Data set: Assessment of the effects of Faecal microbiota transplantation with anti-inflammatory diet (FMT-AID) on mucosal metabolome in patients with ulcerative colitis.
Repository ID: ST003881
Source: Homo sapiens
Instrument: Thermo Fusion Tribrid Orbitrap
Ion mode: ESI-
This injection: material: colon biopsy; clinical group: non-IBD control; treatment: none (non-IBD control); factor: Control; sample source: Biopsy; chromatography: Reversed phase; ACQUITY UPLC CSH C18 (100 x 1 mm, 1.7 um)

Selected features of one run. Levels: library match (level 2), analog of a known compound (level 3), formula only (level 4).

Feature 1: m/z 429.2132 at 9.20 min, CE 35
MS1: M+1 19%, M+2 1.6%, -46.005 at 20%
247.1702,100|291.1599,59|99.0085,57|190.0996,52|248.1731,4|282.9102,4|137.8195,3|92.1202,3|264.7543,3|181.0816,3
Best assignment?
Tentative composition C21H33O9-. Confidence 0.83.
Fragment ions: m/z 99.0085 C4H3O3-; m/z 190.0996 C12H14O2-•; m/z 247.1702 C16H23O2-; m/z 291.1599 C17H23O4-

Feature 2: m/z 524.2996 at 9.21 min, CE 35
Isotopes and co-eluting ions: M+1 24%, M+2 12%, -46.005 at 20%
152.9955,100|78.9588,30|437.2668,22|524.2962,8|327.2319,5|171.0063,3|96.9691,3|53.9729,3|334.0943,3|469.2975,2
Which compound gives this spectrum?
Ion formula C24H47NO9P-; adduct and structure open. Class: Glycerophospholipids. Confidence 1.00.
Fragment ions: m/z 78.9588 O3P-; m/z 152.9955 C3H6O5P-; m/z 327.2319 C22H31O2-; m/z 437.2668 C21H42O7P- loss of C3H5NO2; m/z 524.2962 C24H47NO9P- (precursor)

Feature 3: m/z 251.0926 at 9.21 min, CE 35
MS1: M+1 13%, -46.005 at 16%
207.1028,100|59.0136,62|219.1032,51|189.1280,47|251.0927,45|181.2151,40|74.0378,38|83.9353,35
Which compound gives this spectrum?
Ion formula C13H15O5-; adduct and structure open. Confidence 0.93.
Fragment ions: m/z 59.0136 C2H3O2-; m/z 207.1028 C12H15O3- loss of CO2; m/z 251.0927 C13H15O5- (precursor)

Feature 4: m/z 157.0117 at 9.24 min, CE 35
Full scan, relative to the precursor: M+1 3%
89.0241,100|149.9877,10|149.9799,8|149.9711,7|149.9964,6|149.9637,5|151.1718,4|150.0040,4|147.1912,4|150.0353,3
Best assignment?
Unknown.

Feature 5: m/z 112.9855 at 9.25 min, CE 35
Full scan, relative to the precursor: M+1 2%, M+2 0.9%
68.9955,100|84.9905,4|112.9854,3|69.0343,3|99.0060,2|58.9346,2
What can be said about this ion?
Ion formula C2F3O2-; adduct and structure open. Class: Carboxylic acids and derivatives. Confidence 0.97.
Fragment ions: m/z 68.9955 CF3- loss of CO2; m/z 112.9854 C2F3O2- (precursor)

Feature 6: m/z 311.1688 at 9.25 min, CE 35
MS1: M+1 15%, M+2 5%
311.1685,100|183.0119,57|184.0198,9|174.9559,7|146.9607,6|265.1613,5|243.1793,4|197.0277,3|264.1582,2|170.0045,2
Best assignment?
Ion formula C17H27O3S-; adduct and structure open. Class: Benzene and substituted derivatives. Confidence 0.99.
Fragment ions: m/z 183.0119 C8H7O3S-; m/z 184.0198 C8H8O3S-•; m/z 197.0277 C9H9O3S-; m/z 311.1685 C17H27O3S- (precursor)

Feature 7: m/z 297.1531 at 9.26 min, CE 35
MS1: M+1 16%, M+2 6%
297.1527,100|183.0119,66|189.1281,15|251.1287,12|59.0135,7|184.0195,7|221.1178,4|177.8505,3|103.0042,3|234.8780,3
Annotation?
Ion C16H25O3S-, likely [M-H]- of C16H26O3S; structure open. Class: Benzene and substituted derivatives. Confidence 0.98.
Structure candidates for C16H26O3S [M-H]-, most likely first: 4-decan-3-ylbenzenesulfonic acid, CCCCCCCC(CC)c1ccc(S(=O)(=O)O)cc1, p=4%; C10-LAS, CCCCCCC(CCC)c1ccc(S(=O)(=O)O)cc1, p=4%; 4-decan-2-ylbenzenesulfonic acid, CCCCCCCCC(C)c1ccc(S(=O)(=O)O)cc1, p=3%; not listed, p=89%
Fragment ions: m/z 59.0135 C2H3O2-; m/z 183.0119 C8H7O3S-; m/z 184.0195 C8H8O3S-•; m/z 189.1281 C13H17O-; m/z 221.1178 C13H17O3- loss of C3H8S; m/z 297.1527 C16H25O3S- (precursor)

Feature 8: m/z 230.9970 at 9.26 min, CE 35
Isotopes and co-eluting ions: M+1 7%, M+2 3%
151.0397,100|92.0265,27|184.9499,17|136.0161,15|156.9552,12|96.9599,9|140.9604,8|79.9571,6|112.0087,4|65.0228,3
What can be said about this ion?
Ion C8H7O6S-, likely [M-H]- of C8H8O6S; structure open. Confidence 0.99.
Structure candidates for C8H8O6S [M-H]-, most likely first: methyl-4-hydroxybenzoate O-sulfate, COC(=O)c1ccc(OS(=O)(=O)O)cc1, p=27%; Vanillin-4-sulfate, COc1cc(C=O)ccc1OS(=O)(=O)O, p=4%; COC(=O)c1cccc(OS(=O)(=O)O)c1 (in silico), p=4%; not listed, p=65%
Fragment ions: m/z 92.0265 C6H4O-•; m/z 96.9599 HO4S-; m/z 136.0161 C7H4O3-•; m/z 151.0397 C8H7O3- loss of SO3

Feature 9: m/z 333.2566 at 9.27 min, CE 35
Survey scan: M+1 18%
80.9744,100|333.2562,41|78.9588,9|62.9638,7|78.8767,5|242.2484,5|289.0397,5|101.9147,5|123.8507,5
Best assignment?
Ion C18H38O3P-, likely [M-H]- of C18H39O3P; structure open. Confidence 0.94.
Structure candidates for C18H39O3P [M-H]-, most likely first: CCCCCCCCCCCCCCCCCCO[PH](=O)O, p=29%; octadecan-3-yl dihydrogen phosphite, CCCCCCCCCCCCCCCC(CC)OP(O)O, p=3%; CC(C)CCCCCCCCCCCCCCCOP(O)O (in silico), p=3%; not listed, p=65%
Fragment ions: m/z 78.9588 O3P-; m/z 80.9744 H2O3P-; m/z 333.2562 C18H38O3P- (precursor)

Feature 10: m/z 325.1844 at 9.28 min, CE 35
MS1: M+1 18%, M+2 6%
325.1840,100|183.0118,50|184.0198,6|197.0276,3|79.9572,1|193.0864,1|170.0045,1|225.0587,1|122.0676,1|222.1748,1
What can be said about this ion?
Ion formula C18H29O3S-; adduct and structure open. Class: Benzene and substituted derivatives. Confidence 1.00.
Fragment ions: m/z 183.0118 C8H7O3S-; m/z 184.0198 C8H8O3S-•; m/z 197.0276 C9H9O3S-; m/z 325.1840 C18H29O3S- (precursor)

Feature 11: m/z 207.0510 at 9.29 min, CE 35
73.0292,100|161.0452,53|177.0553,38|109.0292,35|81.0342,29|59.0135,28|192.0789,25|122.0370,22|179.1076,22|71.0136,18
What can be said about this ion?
Ion formula C7H11O7-; adduct and structure open. Confidence 0.99.
Fragment ions: m/z 59.0135 C2H3O2-; m/z 71.0136 C3H3O2-; m/z 73.0292 C3H5O2-; m/z 81.0342 C5H5O-; m/z 109.0292 C6H5O2- loss of CH6O5; m/z 161.0452 C6H9O5- loss of CH2O2

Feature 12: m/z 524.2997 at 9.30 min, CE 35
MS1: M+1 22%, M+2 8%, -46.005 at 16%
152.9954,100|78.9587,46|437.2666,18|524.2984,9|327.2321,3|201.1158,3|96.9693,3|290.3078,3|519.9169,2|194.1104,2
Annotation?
Ion formula C24H47NO9P-; adduct and structure open. Class: Glycerophospholipids. Confidence 1.00.
Fragment ions: m/z 78.9587 O3P-; m/z 152.9954 C3H6O5P-; m/z 437.2666 C21H42O7P- loss of C3H5NO2; m/z 524.2984 C24H47NO9P- (precursor)

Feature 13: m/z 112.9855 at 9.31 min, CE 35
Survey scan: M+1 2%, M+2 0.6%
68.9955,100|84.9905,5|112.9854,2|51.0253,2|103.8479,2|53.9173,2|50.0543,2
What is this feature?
Ion formula C2F3O2-; adduct and structure open. Class: Carboxylic acids and derivatives. Confidence 0.96.
Fragment ions: m/z 68.9955 CF3- loss of CO2; m/z 84.9905 CF3O- loss of CO; m/z 112.9854 C2F3O2- (precursor)

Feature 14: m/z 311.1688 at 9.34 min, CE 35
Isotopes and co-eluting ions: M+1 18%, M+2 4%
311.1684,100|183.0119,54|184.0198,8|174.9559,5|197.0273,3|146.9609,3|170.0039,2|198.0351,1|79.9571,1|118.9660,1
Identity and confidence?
Ion formula C17H27O3S-; adduct and structure open. Class: Benzene and substituted derivatives. Confidence 1.00.
Fragment ions: m/z 183.0119 C8H7O3S-; m/z 184.0198 C8H8O3S-•; m/z 197.0273 C9H9O3S-; m/z 311.1684 C17H27O3S- (precursor)

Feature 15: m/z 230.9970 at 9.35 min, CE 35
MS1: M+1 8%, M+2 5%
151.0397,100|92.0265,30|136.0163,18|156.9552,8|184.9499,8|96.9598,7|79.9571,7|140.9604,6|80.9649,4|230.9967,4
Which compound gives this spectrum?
Ion C8H7O6S-, likely [M-H]- of C8H8O6S; structure open. Confidence 0.99.
Structure candidates for C8H8O6S [M-H]-, most likely first: methyl-4-hydroxybenzoate O-sulfate, COC(=O)c1ccc(OS(=O)(=O)O)cc1, p=27%; Vanillin-4-sulfate, COc1cc(C=O)ccc1OS(=O)(=O)O, p=4%; COC(=O)c1cccc(OS(=O)(=O)O)c1 (in silico), p=4%; not listed, p=65%
Fragment ions: m/z 80.9649 HO3S-; m/z 92.0265 C6H4O-•; m/z 96.9598 HO4S-; m/z 136.0163 C7H4O3-•; m/z 151.0397 C8H7O3- loss of SO3; m/z 230.9967 C8H7O6S- (precursor)

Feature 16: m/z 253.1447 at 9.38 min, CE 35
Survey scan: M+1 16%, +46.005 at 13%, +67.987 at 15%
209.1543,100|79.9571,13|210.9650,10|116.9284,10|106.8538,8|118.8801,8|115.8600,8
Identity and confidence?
Ion formula C14H21O4-; adduct and structure open. Confidence 1.00.
Fragment ions: m/z 209.1543 C13H21O2- loss of CO2

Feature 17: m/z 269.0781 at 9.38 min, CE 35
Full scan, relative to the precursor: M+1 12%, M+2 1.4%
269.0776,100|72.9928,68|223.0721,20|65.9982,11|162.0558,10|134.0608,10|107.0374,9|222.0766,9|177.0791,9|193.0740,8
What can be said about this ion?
Ion formula C11H13N2O6-; adduct and structure open. Confidence 0.99.
Fragment ions: m/z 65.9982 C3NO-; m/z 72.9928 C2HO3-; m/z 107.0374 C6H5NO-•; m/z 134.0608 C8H8NO-; m/z 162.0558 C9H8NO2-; m/z 177.0791 C10H11NO2-•; m/z 193.0740 C10H11NO3-•; m/z 223.0721 C10H11N2O4- loss of CH2O2; m/z 269.0776 C11H13N2O6- (precursor)

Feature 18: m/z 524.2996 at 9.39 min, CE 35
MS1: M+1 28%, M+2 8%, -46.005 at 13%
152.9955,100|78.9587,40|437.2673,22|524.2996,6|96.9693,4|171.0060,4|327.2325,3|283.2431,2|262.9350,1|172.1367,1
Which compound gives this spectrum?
Ion formula C24H47NO9P-; adduct and structure open. Class: Glycerophospholipids. Confidence 1.00.
Fragment ions: m/z 78.9587 O3P-; m/z 152.9955 C3H6O5P-; m/z 437.2673 C21H42O7P- loss of C3H5NO2; m/z 524.2996 C24H47NO9P- (precursor)

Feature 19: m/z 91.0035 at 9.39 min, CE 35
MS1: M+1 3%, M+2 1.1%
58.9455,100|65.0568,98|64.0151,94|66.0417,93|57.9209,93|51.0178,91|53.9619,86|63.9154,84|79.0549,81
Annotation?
Not annotated.

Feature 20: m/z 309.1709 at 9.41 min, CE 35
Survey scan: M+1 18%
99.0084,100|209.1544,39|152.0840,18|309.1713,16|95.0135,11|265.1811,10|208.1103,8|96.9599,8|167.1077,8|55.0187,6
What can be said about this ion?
Ion formula C17H25O5-; adduct and structure open. Confidence 1.00.
Fragment ions: m/z 55.0187 C3H3O-; m/z 95.0135 C5H3O2-; m/z 99.0084 C4H3O3-; m/z 152.0840 C9H12O2-•; m/z 167.1077 C10H15O2-; m/z 209.1544 C13H21O2-; m/z 265.1811 C16H25O3- loss of CO2; m/z 309.1713 C17H25O5- (precursor)

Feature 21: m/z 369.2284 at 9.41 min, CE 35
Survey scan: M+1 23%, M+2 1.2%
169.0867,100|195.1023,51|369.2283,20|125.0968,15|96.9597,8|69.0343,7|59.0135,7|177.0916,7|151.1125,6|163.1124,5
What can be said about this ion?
[M-H]- of TXB2 (C20H34O6); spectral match. OC1CC(O)OC(C=CC(O)CCCCC)C1CC=CCCCC(=O)O. Class: Lipids and lipid-like molecules / Fatty Acyls.
Fragment ions: m/z 59.0135 C2H3O2- acetate or sugar cross-ring ion; m/z 69.0343 C4H5O-; m/z 125.0968 C8H13O- (piece *C=CC(O)CCCCC); m/z 151.1125 C10H15O-; m/z 169.0867 C9H13O3-; m/z 177.0916 C11H13O2-; m/z 195.1023 C11H15O3-; m/z 369.2283 C20H33O6- (precursor)

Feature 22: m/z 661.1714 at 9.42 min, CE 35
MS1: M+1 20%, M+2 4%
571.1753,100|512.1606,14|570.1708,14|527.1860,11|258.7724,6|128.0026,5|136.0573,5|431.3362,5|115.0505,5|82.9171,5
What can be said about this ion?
No annotation.

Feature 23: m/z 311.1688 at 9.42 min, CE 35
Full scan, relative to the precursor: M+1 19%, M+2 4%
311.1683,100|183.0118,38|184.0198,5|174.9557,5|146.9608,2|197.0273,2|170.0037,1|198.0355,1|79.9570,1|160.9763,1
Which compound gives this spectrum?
Ion formula C17H27O3S-; adduct and structure open. Class: Benzene and substituted derivatives. Confidence 1.00.
Fragment ions: m/z 183.0118 C8H7O3S-; m/z 184.0198 C8H8O3S-•; m/z 197.0273 C9H9O3S-; m/z 311.1683 C17H27O3S- (precursor)

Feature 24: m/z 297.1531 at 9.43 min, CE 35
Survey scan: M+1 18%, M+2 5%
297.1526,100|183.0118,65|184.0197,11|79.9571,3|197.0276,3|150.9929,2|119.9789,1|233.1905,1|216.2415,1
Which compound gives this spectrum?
Ion C16H25O3S-, likely [M-H]- of C16H26O3S; structure open. Class: Benzene and substituted derivatives. Confidence 0.99.
Structure candidates for C16H26O3S [M-H]-, most likely first: 4-decan-3-ylbenzenesulfonic acid, CCCCCCCC(CC)c1ccc(S(=O)(=O)O)cc1, p=19%; 4-decan-2-ylbenzenesulfonic acid, CCCCCCCCC(C)c1ccc(S(=O)(=O)O)cc1, p=7%; 4-decylbenzenesulfonic acid, CCCCCCCCCCc1ccc(S(=O)(=O)O)cc1, p=5%; 4-decan-5-ylbenzenesulfonic acid, CCCCCC(CCCC)c1ccc(S(=O)(=O)O)cc1, p=4%; C10-LAS, CCCCCCC(CCC)c1ccc(S(=O)(=O)O)cc1, p=4%; not listed, p=61%
Fragment ions: m/z 183.0118 C8H7O3S-; m/z 184.0197 C8H8O3S-•; m/z 197.0276 C9H9O3S-; m/z 297.1526 C16H25O3S- (precursor)

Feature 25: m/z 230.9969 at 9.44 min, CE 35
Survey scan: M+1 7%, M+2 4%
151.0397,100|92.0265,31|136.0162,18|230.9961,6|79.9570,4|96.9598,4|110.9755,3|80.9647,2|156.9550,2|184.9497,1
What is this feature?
Ion C8H7O6S-, likely [M-H]- of C8H8O6S; structure open. Confidence 0.99.
Structure candidates for C8H8O6S [M-H]-, most likely first: methyl-4-hydroxybenzoate O-sulfate, COC(=O)c1ccc(OS(=O)(=O)O)cc1, p=49%; Vanillin-4-sulfate, COc1cc(C=O)ccc1OS(=O)(=O)O, p=4%; COC(=O)c1cccc(OS(=O)(=O)O)c1 (in silico), p=3%; not listed, p=44%
Fragment ions: m/z 92.0265 C6H4O-•; m/z 136.0162 C7H4O3-•; m/z 151.0397 C8H7O3- loss of SO3; m/z 230.9961 C8H7O6S- (precursor)

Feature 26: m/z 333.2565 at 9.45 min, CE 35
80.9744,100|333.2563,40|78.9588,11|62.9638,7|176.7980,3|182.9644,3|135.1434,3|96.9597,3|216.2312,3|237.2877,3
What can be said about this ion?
Ion C18H38O3P-, likely [M-H]- of C18H39O3P; structure open. Confidence 0.94.
Structure candidates for C18H39O3P [M-H]-, most likely first: CCCCCCCCCCCCCCCCCCO[PH](=O)O, p=29%; octadecan-3-yl dihydrogen phosphite, CCCCCCCCCCCCCCCC(CC)OP(O)O, p=3%; CC(C)CCCCCCCCCCCCCCCOP(O)O (in silico), p=3%; not listed, p=65%
Fragment ions: m/z 78.9588 O3P-; m/z 80.9744 H2O3P-; m/z 333.2563 C18H38O3P- (precursor)

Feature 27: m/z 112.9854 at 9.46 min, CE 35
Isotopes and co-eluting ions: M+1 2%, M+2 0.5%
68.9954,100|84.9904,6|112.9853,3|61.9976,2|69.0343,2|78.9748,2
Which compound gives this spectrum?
Ion formula C2F3O2-; adduct and structure open. Class: Carboxylic acids and derivatives. Confidence 0.97.
Fragment ions: m/z 68.9954 CF3- loss of CO2; m/z 84.9904 CF3O- loss of CO; m/z 112.9853 C2F3O2- (precursor)

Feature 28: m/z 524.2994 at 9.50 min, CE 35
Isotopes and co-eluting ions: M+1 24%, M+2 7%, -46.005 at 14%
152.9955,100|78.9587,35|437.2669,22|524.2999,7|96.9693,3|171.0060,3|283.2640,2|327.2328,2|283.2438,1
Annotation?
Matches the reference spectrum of LPS 18:0: C24H48NO9P, ion [M-H]-. Belongs to lysophosphatidylserine.
Fragment ions: m/z 78.9587 O3P-; m/z 152.9955 C3H6O5P-; m/z 171.0060 C3H8O6P-; m/z 283.2640 C18H35O2-; m/z 437.2669 C21H42O7P- loss of C3H5NO2; m/z 524.2999 C24H47NO9P- (precursor)

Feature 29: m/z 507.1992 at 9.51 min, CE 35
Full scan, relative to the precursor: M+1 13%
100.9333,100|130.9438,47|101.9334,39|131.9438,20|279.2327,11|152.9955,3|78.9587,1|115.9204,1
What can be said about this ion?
Not annotated.

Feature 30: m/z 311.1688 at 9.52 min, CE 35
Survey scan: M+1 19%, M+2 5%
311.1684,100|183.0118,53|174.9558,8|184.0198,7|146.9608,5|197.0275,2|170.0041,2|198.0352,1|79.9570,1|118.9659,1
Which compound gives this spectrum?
Ion formula C17H27O3S-; adduct and structure open. Class: Benzene and substituted derivatives. Confidence 1.00.
Fragment ions: m/z 183.0118 C8H7O3S-; m/z 184.0198 C8H8O3S-•; m/z 311.1684 C17H27O3S- (precursor)
